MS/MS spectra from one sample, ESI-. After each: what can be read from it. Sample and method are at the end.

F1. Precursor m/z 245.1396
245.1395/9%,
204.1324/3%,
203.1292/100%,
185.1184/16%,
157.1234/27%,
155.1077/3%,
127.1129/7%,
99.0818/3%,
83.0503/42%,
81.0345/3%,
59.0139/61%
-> The ion is C12H21O5-. Estimated probability 1.00. CE 27.5.
Peak assignments: 59.0139 C2H3O2-; 83.0503 C5H7O-; 127.1129 C8H15O-; 157.1234 C9H17O2- (C3H4O3 lost); 185.1184 C10H17O3- (C2H4O2 lost); 203.1292 C10H19O4- (C2H2O lost); 245.1395 C12H21O5- precursor

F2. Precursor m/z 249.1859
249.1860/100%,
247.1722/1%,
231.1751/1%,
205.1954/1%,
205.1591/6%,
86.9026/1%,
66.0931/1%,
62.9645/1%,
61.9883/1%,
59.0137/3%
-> The ion is C16H25O2-. Estimated probability 1.00. CE 27.5.
Peak assignments: 59.0137 C2H3O2-; 205.1591 C14H21O- (C2H4O lost); 205.1954 C15H25- (CO2 lost); 231.1751 C16H23O- (H2O lost); 249.1860 C16H25O2- precursor

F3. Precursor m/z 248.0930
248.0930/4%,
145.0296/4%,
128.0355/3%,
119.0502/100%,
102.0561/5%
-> Formula only (level 4): C13H15NO4, [M-H]-. CE 27.5.
Peak assignments: 102.0561 C4H8NO2-; 119.0502 C8H7O-; 248.0930 C13H14NO4- precursor

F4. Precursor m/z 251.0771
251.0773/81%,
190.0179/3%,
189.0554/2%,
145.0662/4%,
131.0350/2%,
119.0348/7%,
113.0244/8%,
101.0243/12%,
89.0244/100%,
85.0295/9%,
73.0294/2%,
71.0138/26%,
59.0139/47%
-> Ion C9H15O8-, likely [M-H]- of C9H16O8; structure open. Estimated probability 0.98. CE 27.5.
Peak assignments: 59.0139 C2H3O2-; 71.0138 C3H3O2-; 85.0295 C4H5O2-; 89.0244 C3H5O3-; 101.0243 C4H5O3-; 113.0244 C5H5O3-; 119.0348 C4H7O4-; 251.0773 C9H15O8- precursor
Chance of each structure for C9H16O8 [M-H]-: 15% CC(OC1OC(CO)C(O)C(O)C1O)C(=O)O (in silico); 85% not listed

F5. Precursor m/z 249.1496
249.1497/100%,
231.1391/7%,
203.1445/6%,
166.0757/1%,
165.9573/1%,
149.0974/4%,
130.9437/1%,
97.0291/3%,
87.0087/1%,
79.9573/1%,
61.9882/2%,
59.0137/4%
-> The ion is C15H21O3-. Estimated probability 0.99. CE 27.5.
Peak assignments: 59.0137 C2H3O2-; 87.0087 C3H3O3-; 97.0291 C5H5O2-; 149.0974 C10H13O-; 203.1445 C14H19O- (CH2O2 lost); 231.1391 C15H19O2- (H2O lost); 249.1497 C15H21O3- precursor

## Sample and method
Study organism: Zea mays
Acquired on: Q Exactive
Title: Reference metabolome of Zea mays, several tissues, redundant spectra removed
